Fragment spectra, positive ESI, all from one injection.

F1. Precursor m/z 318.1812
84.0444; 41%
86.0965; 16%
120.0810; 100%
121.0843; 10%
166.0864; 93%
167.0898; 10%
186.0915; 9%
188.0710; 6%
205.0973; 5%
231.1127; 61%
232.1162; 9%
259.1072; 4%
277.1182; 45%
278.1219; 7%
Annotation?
Best ion formula, uncertain: C17H24N3O3+. Estimated probability 0.51. RT = 3.9 min.
Fragment ions: 84.0444: C4H6NO+; 86.0965: C5H12N+; 120.0810: C8H10N+ (C9H14N2O3 lost); 166.0864: C9H12NO2+ (C8H12N2O lost); 186.0915: C12H12NO+ (C5H12N2O2 lost); 188.0710: C11H10NO2+ (C6H14N2O lost); 205.0973: C11H13N2O2+ (C6H11NO lost); 231.1127: C13H15N2O2+ (C4H9NO lost); 259.1072: C14H15N2O3+ (C3H9N lost)

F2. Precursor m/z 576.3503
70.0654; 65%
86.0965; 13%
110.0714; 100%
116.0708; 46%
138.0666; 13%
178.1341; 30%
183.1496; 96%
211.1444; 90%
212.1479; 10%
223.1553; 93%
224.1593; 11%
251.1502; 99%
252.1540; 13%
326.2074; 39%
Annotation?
Ion C28H46N7O6+, likely [M+H]+ of C28H45N7O6; structure open. Class: Polypeptides. Estimated probability 1.00. RT = 3.9 min.
Ranked candidates for C28H45N7O6 [M+H]+: CC(C)CC(NC(=O)C1CCCN1C(=O)C(CC(C)C)NC(=O)C(N)Cc1cnc[nH]1)C(=O)N1CCCC1C(=O)O: 30%; CC(C)CC(N)C(=O)NC(Cc1cnc[nH]1)C(=O)N1CCCC1C(=O)NC(CC(C)C)C(=O)N1CCCC1C(=O)O (in silico): 4%; something else: 66%
Fragment ions: 70.0654: C4H8N+; 86.0965: C5H12N+; 110.0714: C5H8N3+; 116.0708: C5H10NO2+; 138.0666: C6H8N3O+; 178.1341: C10H16N3+; 183.1496: C10H19N2O+; 211.1444: C11H19N2O2+; 326.2074: C16H28N3O4+

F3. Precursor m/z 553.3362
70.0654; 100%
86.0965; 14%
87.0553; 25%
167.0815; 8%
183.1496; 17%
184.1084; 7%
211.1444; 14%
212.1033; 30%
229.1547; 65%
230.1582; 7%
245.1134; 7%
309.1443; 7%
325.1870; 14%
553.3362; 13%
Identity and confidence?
Ion C26H45N6O7+, likely [M+H]+ of C26H44N6O7; structure open. Estimated probability 0.99. RT = 3.9 min.
Fragment ions: 70.0654: C4H8N+; 86.0965: C5H12N+; 87.0553: C3H7N2O+; 167.0815: C8H11N2O2+; 183.1496: C10H19N2O+; 184.1084: C8H14N3O2+; 211.1444: C11H19N2O2+; 212.1033: C9H14N3O3+; 229.1547: C11H21N2O3+; 245.1134: C10H17N2O5+; 309.1443: C15H21N2O5+; 325.1870: C15H25N4O4+; 553.3362: precursor

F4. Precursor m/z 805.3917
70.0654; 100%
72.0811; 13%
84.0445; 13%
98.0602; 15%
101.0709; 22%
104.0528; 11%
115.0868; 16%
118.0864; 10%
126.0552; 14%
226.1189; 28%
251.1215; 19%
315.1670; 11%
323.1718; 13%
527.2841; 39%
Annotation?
Ion C37H57N8O10S+, likely [M+H]+ of C37H56N8O10S; structure open. Class: Polypeptides. Estimated probability 0.93. RT = 3.9 min.
Ranked candidates for C37H56N8O10S [M+H]+: CSCCC(N)C(=O)NC(Cc1ccccc1)C(=O)N1CCCC1C(=O)N1CCCC1C(=O)NC(CCC(N)=O)C(=O)NC(CO)C(=O)NC(C(=O)O)C(C)C (in silico): 19%; something else: 81%
Fragment ions: 70.0654: C4H8N+; 72.0811: C4H10N+; 84.0445: C4H6NO+; 98.0602: C5H8NO+; 101.0709: C4H9N2O+; 104.0528: C4H10NS+; 115.0868: C5H11N2O+; 118.0864: C5H12NO2+; 126.0552: C6H8NO2+; 226.1189: C10H16N3O3+; 315.1670: C13H23N4O5+; 323.1718: C15H23N4O4+

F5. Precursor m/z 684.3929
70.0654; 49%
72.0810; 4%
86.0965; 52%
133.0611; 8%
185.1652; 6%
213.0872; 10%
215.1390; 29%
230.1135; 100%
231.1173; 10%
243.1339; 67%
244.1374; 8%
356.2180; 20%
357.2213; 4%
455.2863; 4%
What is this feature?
Ion C31H54N7O10+, likely [M+H]+ of C31H53N7O10; structure open. Estimated probability 0.98. RT = 3.9 min.
Fragment ions: 70.0654: C4H8N+; 72.0810: C4H10N+; 86.0965: C5H12N+; 133.0611: C4H9N2O3+; 185.1652: C10H21N2O+; 213.0872: C9H13N2O4+; 215.1390: C10H19N2O3+; 230.1135: C9H16N3O4+; 243.1339: C11H19N2O4+; 356.2180: C17H30N3O5+

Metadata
Organism: Staphylococcus aureus
Instrument: Q Exactive
Preparation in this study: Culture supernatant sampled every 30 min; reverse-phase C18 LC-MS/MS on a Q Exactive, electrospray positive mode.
Sample metadata: method: C18 reverse phase, positive ESI, Q Exactive; strain: USA300; material: culture supernatant; medium: cation-adjusted Mueller-Hinton broth; time: 60 min
Project: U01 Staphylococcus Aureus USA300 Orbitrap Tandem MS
